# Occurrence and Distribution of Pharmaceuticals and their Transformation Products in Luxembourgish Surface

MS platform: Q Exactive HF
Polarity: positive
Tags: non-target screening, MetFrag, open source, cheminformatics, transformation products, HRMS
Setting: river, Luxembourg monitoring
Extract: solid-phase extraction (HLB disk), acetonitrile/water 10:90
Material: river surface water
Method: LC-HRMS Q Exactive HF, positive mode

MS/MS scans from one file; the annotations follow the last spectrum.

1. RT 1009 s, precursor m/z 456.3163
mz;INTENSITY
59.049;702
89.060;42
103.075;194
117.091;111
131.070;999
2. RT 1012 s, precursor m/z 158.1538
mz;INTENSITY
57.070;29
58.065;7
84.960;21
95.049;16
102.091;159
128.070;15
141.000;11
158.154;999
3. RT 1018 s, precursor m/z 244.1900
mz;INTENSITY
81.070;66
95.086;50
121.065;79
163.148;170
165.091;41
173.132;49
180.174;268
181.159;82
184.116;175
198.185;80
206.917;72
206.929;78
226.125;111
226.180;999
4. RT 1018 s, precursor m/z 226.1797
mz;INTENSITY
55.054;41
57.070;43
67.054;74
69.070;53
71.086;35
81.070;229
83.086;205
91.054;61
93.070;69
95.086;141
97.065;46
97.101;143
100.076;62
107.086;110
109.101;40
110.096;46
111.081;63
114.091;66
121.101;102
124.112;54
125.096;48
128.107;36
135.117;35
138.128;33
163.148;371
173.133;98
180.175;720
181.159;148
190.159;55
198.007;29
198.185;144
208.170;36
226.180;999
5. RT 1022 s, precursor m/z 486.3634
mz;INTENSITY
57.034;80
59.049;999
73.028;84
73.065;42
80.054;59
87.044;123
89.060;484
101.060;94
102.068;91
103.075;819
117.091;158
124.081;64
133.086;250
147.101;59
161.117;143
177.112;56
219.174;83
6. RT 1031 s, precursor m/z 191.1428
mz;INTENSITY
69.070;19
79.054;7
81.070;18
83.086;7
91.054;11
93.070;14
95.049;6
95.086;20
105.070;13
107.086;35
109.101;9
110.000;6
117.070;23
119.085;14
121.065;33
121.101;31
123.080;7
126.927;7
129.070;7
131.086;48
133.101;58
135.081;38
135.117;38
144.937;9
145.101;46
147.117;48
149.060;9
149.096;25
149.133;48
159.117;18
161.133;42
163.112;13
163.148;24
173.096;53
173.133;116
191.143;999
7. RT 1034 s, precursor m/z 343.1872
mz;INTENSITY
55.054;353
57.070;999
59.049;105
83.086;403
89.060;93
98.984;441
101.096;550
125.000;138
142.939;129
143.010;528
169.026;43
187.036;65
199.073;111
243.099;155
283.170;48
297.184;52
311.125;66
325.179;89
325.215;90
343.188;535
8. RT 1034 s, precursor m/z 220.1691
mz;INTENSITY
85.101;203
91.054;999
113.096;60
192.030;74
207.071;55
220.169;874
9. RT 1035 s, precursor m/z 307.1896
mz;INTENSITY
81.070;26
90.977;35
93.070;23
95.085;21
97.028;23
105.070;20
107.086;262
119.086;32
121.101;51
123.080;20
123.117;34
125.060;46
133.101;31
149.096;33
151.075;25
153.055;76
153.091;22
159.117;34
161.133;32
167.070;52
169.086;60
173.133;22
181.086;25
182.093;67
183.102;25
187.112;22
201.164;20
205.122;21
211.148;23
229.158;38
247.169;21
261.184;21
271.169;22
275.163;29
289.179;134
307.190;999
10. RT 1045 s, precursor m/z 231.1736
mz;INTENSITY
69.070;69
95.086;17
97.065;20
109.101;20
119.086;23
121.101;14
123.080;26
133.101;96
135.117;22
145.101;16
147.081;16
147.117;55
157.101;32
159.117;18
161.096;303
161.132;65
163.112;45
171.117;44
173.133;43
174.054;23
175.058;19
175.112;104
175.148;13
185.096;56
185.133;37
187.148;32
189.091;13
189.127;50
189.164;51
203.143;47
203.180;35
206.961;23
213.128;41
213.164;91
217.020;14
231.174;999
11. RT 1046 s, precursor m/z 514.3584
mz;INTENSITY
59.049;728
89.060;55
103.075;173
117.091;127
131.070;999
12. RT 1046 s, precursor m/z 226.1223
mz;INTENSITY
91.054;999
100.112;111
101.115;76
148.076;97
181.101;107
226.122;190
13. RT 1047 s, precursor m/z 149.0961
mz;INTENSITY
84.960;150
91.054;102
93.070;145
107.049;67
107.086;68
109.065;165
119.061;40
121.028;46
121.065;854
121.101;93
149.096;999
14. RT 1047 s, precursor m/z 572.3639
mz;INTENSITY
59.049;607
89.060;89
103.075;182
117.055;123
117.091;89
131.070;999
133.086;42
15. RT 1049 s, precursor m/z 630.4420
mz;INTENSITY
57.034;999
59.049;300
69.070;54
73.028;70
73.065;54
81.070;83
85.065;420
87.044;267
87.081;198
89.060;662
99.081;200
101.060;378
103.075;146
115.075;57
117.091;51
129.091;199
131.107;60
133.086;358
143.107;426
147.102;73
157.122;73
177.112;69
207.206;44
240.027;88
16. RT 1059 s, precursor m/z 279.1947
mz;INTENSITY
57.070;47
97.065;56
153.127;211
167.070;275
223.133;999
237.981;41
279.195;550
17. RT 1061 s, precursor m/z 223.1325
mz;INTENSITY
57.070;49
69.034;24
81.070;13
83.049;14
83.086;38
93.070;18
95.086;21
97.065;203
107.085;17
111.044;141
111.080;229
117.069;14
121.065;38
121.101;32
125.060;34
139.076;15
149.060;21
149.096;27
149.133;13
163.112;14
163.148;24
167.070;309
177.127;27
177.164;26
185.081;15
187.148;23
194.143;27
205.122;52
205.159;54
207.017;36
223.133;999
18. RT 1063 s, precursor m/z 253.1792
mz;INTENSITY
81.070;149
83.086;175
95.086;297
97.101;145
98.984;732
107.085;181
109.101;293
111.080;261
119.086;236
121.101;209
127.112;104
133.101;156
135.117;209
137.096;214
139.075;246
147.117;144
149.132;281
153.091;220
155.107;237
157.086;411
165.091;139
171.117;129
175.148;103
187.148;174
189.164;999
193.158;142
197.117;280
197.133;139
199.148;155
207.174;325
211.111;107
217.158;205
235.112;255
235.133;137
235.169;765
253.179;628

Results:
1 (456.3163): C21H46NO9+; most likely C21H42O9 as [M+NH4]+. No structure assigned. Likely class: Organooxygen compounds. (p = 0.99).
Ranked candidates for C21H42O9 [M+NH4]+: CC(O)COC(C)COC(C)COC(C)COC(C)COC(C)COC(C)C(=O)O (in silico): 0.15; CC(O)COC(C)COC(C)COC(C)COC(C)COC(C)COCCC(=O)O: 0.05; other: 0.80
Peak assignments: 59.049 C3H7O+; 89.060 C4H9O2+; 103.075 C5H11O2+; 117.091 C6H13O2+; 131.070 C6H11O3+
2 (158.1538): C9H20NO+; most likely C9H19NO as [M+H]+. No structure assigned.
Peak assignments: 57.070 C4H9+; 58.065 C3H8N+; 102.091 C5H12NO+ loss of C4H8; 158.154 C9H20NO+ (precursor)
3 (244.1900): C13H26NO3+; most likely C13H25NO3 as [M+H]+. No structure assigned. Likely class: Fatty Acyls. (p = 0.93).
Ranked candidates for C13H25NO3 [M+H]+: 13-amino-13-oxotridecanoic acid, NC(=O)CCCCCCCCCCCC(=O)O (in silico): 0.21; other: 0.79
Peak assignments: 81.070 C6H9+; 95.086 C7H11+; 121.065 C8H9O+; 163.148 C12H19+ loss of CH7NO3; 173.132 C13H17+ loss of H9NO3; 180.174 C12H22N+ loss of CH2O2 + H2O; 181.159 C12H21O+ loss of CH5NO2; 198.185 C12H24NO+ loss of CH2O2; 226.180 C13H24NO2+ loss of H2O
4 (226.1797): Composition C13H24NO2+; not identified further.
Peak assignments: 55.054 C4H7+; 57.070 C4H9+; 67.054 C5H7+; 69.070 C5H9+; 71.086 C5H11+; 81.070 C6H9+; 83.086 C6H11+; 91.054 C7H7+; 93.070 C7H9+; 95.086 C7H11+; 97.065 C6H9O+; 97.101 C7H13+; 100.076 C5H10NO+; 107.086 C8H11+; 109.101 C8H13+; 110.096 C7H12N+; 111.081 C7H11O+; 114.091 C6H12NO+; 121.101 C9H13+; 124.112 C8H14N+; 125.096 C8H13O+; 128.107 C7H14NO+ loss of C6H10O; 135.117 C10H15+ loss of C3H9NO2; 138.128 C9H16N+ loss of C4H8O2; 163.148 C12H19+ loss of CH5NO2; 173.133 C13H17+ loss of 2 H2O + NH3; 180.175 C12H22N+ loss of CH2O2; 181.159 C12H21O+ loss of CH3NO; 190.159 C13H20N+ loss of 2 H2O; 198.185 C12H24NO+ loss of CO; 208.170 C13H22NO+ loss of H2O; 226.180 C13H24NO2+ (precursor)
5 (486.3634): C23H52NO9+; most likely C23H48O9 as [M+NH4]+. No structure assigned. Likely class: Organooxygen compounds. (p = 0.92).
Ranked candidates for C23H48O9 [M+NH4]+: CC(O)COC(C)COC(C)COC(C)COC(C)COC(C)COC(C)COCCO (in silico): 0.09; CC(CO)OCC(C)OCC(C)OCC(C)OCC(C)OCC(C)OCC(C)OCCO (in silico): 0.03; other: 0.88
Peak assignments: 57.034 C3H5O+; 59.049 C3H7O+; 73.028 C3H5O2+; 73.065 C4H9O+; 87.044 C4H7O2+; 89.060 C4H9O2+; 101.060 C5H9O2+; 103.075 C5H11O2+; 117.091 C6H13O2+; 133.086 C6H13O3+; 147.101 C7H15O3+; 161.117 C8H17O3+; 177.112 C8H17O4+; 219.174 C15H23O+
6 (191.1428): Composition C13H19O+; not identified further. (p = 0.99).
Peak assignments: 69.070 C5H9+; 79.054 C6H7+; 81.070 C6H9+; 83.086 C6H11+; 91.054 C7H7+; 93.070 C7H9+ loss of C6H10O; 95.049 C6H7O+ loss of C7H12; 95.086 C7H11+ loss of C6H8O; 105.070 C8H9+ loss of C5H10O; 107.086 C8H11+ loss of C5H8O; 109.101 C8H13+ loss of C5H6O; 117.070 C9H9+ loss of C4H10O; 119.085 C9H11+ loss of C4H8O; 121.065 C8H9O+ loss of C5H10; 121.101 C9H13+ loss of C4H6O; 123.080 C8H11O+ loss of C5H8; 129.070 C10H9+ loss of C3H10O; 131.086 C10H11+ loss of C3H8O; 133.101 C10H13+ loss of C3H6O; 135.081 C9H11O+ loss of C4H8; 135.117 C10H15+ loss of C3H4O; 145.101 C11H13+ loss of C2H6O; 147.117 C11H15+ loss of C2H4O; 149.096 C10H13O+ loss of C3H6; 149.133 C11H17+ loss of C2H2O; 159.117 C12H15+ loss of CH4O; 161.133 C12H17+ loss of CH2O; 163.112 C11H15O+ loss of C2H4; 163.148 C12H19+ loss of CO; 173.133 C13H17+ loss of H2O; 191.143 C13H19O+ (precursor)
7 (343.1872): C14H32O7P+; most likely C14H31O7P as [M+H]+. No structure assigned. Likely class: Organic phosphoric acids and derivatives. (p = 0.95).
Ranked candidates for C14H31O7P [M+H]+: bis(2-butoxyethyl) 2-hydroxyethyl phosphate, CCCCOCCOP(=O)(OCCO)OCCOCCCC: 0.30; CCCCOCCOCCOP(=O)(O)OCCOCCCC (in silico): 0.11; other: 0.59
Peak assignments: 55.054 C4H7+; 57.070 C4H9+; 59.049 C3H7O+; 83.086 C6H11+; 89.060 C4H9O2+; 98.984 H4O4P+; 101.096 C6H13O+; 125.000 C2H6O4P+; 143.010 C2H8O5P+; 169.026 C4H10O5P+; 187.036 C4H12O6P+; 199.073 C6H16O5P+; 243.099 C8H20O6P+; 297.184 C13H30O5P+ loss of CH2O2; 325.179 C14H30O6P+ loss of H2O; 343.188 C14H32O7P+ (precursor)
8 (220.1691): Composition C14H22NO+; not identified further. (p = 0.98).
Peak assignments: 85.101 C6H13+; 91.054 C7H7+; 113.096 C7H13O+; 220.169 C14H22NO+ (precursor)
9 (307.1896): Composition C18H27O4+; not identified further.
Peak assignments: 81.070 C6H9+; 93.070 C7H9+; 95.085 C7H11+; 97.028 C5H5O2+; 105.070 C8H9+; 107.086 C8H11+; 119.086 C9H11+; 121.101 C9H13+; 123.080 C8H11O+; 123.117 C9H15+; 125.060 C7H9O2+; 133.101 C10H13+; 149.096 C10H13O+; 151.075 C9H11O2+; 153.055 C8H9O3+; 153.091 C9H13O2+; 159.117 C12H15+; 161.133 C12H17+; 167.070 C9H11O3+; 169.086 C9H13O3+; 173.133 C13H17+; 181.086 C10H13O3+; 182.093 C10H14O3+•; 183.102 C10H15O3+; 187.112 C13H15O+; 201.164 C15H21+; 205.122 C13H17O2+; 211.148 C16H19+ loss of C2H8O4; 229.158 C16H21O+ loss of C2H6O3; 247.169 C16H23O2+ loss of C2H4O2; 261.184 C17H25O2+ loss of CH2O2; 271.169 C18H23O2+ loss of 2 H2O; 275.163 C17H23O3+ loss of CH4O; 289.179 C18H25O3+ loss of H2O; 307.190 C18H27O4+ (precursor)
10 (231.1736): Composition C16H23O+; not identified further. (p = 1.00).
Peak assignments: 69.070 C5H9+; 95.086 C7H11+; 97.065 C6H9O+; 109.101 C8H13+; 119.086 C9H11+; 121.101 C9H13+; 123.080 C8H11O+; 133.101 C10H13+ loss of C6H10O; 135.117 C10H15+ loss of C6H8O; 145.101 C11H13+ loss of C5H10O; 147.081 C10H11O+ loss of C6H12; 147.117 C11H15+ loss of C5H8O; 157.101 C12H13+ loss of C4H10O; 159.117 C12H15+ loss of C4H8O; 161.096 C11H13O+ loss of C5H10; 161.132 C12H17+ loss of C4H6O; 163.112 C11H15O+ loss of C5H8; 171.117 C13H15+ loss of C3H8O; 173.133 C13H17+ loss of C3H6O; 175.112 C12H15O+ loss of C4H8; 175.148 C13H19+ loss of C3H4O; 185.133 C14H17+ loss of C2H6O; 187.148 C14H19+ loss of C2H4O; 189.127 C13H17O+ loss of C3H6; 189.164 C14H21+ loss of C2H2O; 203.143 C14H19O+ loss of C2H4; 203.180 C15H23+ loss of CO; 213.164 C16H21+ loss of H2O; 231.174 C16H23O+ (precursor)
11 (514.3584): C24H52NO10+; most likely C24H48O10 as [M+NH4]+. No structure assigned.
Ranked candidates for C24H48O10 [M+NH4]+: CC(O)COC(C)COC(C)COC(C)COC(C)COC(C)COC(C)COC(C)C(=O)O (in silico): 0.16; CC(O)COC(C)COC(C)COC(C)C(=O)OC(C)COC(C)COC(C)COC(C)CO: 0.08; CC(O)COC(C)COC(C)COC(C)COC(C)COC(C)COC(C)COCCC(=O)O: 0.04; other: 0.72
Peak assignments: 59.049 C3H7O+; 89.060 C4H9O2+; 103.075 C5H11O2+; 117.091 C6H13O2+; 131.070 C6H11O3+
12 (226.1223): Composition C15H16NO+; not identified further. (p = 1.00).
Peak assignments: 91.054 C7H7+; 148.076 C9H10NO+ loss of C6H6; 181.101 C14H13+ loss of CH3NO; 226.122 C15H16NO+ (precursor)
13 (149.0961): Composition C10H13O+; not identified further.
Peak assignments: 91.054 C7H7+ loss of C3H6O; 93.070 C7H9+ loss of C3H4O; 107.049 C7H7O+ loss of C3H6; 107.086 C8H11+ loss of C2H2O; 109.065 C7H9O+ loss of C3H4; 121.065 C8H9O+ loss of C2H4; 121.101 C9H13+ loss of CO; 149.096 C10H13O+ (precursor)
14 (572.3639): C26H54NO12+; most likely C26H50O12 as [M+NH4]+. No structure assigned. (p = 0.98).
Peak assignments: 59.049 C3H7O+; 89.060 C4H9O2+; 103.075 C5H11O2+; 117.055 C5H9O3+; 117.091 C6H13O2+; 131.070 C6H11O3+; 133.086 C6H13O3+
15 (630.4420): C30H64NO12+; most likely C30H60O12 as [M+NH4]+. No structure assigned. (p = 0.96).
Peak assignments: 57.034 C3H5O+; 59.049 C3H7O+; 69.070 C5H9+; 73.028 C3H5O2+; 73.065 C4H9O+; 81.070 C6H9+; 85.065 C5H9O+; 87.044 C4H7O2+; 87.081 C5H11O+; 89.060 C4H9O2+; 99.081 C6H11O+; 101.060 C5H9O2+; 103.075 C5H11O2+; 115.075 C6H11O2+; 117.091 C6H13O2+; 129.091 C7H13O2+; 131.107 C7H15O2+; 133.086 C6H13O3+; 143.107 C8H15O2+; 147.102 C7H15O3+; 157.122 C9H17O2+; 177.112 C8H17O4+
16 (279.1947): Composition C17H27O3+; not identified further.
Peak assignments: 57.070 C4H9+; 97.065 C6H9O+; 153.127 C10H17O+; 167.070 C9H11O3+; 223.133 C13H19O3+ loss of C4H8; 279.195 C17H27O3+ (precursor)
17 (223.1325): Composition C13H19O3+; not identified further. (p = 0.98) May be an in-source fragment of 16.
Peak assignments: 57.070 C4H9+; 69.034 C4H5O+; 81.070 C6H9+; 83.049 C5H7O+; 83.086 C6H11+; 93.070 C7H9+; 95.086 C7H11+; 97.065 C6H9O+; 107.085 C8H11+; 111.044 C6H7O2+; 111.080 C7H11O+; 117.069 C9H9+; 121.065 C8H9O+; 121.101 C9H13+; 125.060 C7H9O2+ loss of C6H10O; 139.076 C8H11O2+ loss of C5H8O; 149.060 C9H9O2+ loss of C4H10O; 149.096 C10H13O+ loss of C3H6O2; 149.133 C11H17+ loss of C2H2O3; 163.112 C11H15O+ loss of C2H4O2; 167.070 C9H11O3+ loss of C4H8; 177.127 C12H17O+ loss of CH2O2; 205.122 C13H17O2+ loss of H2O; 223.133 C13H19O3+ (precursor)
18 (253.1792): C15H25O3+; most likely C15H24O3 as [M+H]+. No structure assigned.
Peak assignments: 81.070 C6H9+; 83.086 C6H11+; 95.086 C7H11+; 97.101 C7H13+; 107.085 C8H11+; 109.101 C8H13+; 111.080 C7H11O+; 119.086 C9H11+; 121.101 C9H13+; 127.112 C8H15O+; 133.101 C10H13+; 135.117 C10H15+; 137.096 C9H13O+; 139.075 C8H11O2+; 147.117 C11H15+; 149.132 C11H17+; 153.091 C9H13O2+; 155.107 C9H15O2+ loss of C6H10O; 157.086 C8H13O3+ loss of C7H12; 165.091 C10H13O2+ loss of C5H12O; 171.117 C13H15+ loss of C2H10O3; 175.148 C13H19+ loss of C2H6O3; 187.148 C14H19+ loss of CH6O3; 189.164 C14H21+ loss of CH2O2 + H2O; 193.158 C13H21O+ loss of C2H4O2; 197.117 C11H17O3+ loss of C4H8; 199.148 C15H19+ loss of 3 H2O; 207.174 C14H23O+ loss of CH2O2; 217.158 C15H21O+ loss of 2 H2O; 235.169 C15H23O2+ loss of H2O; 253.179 C15H25O3+ (precursor)
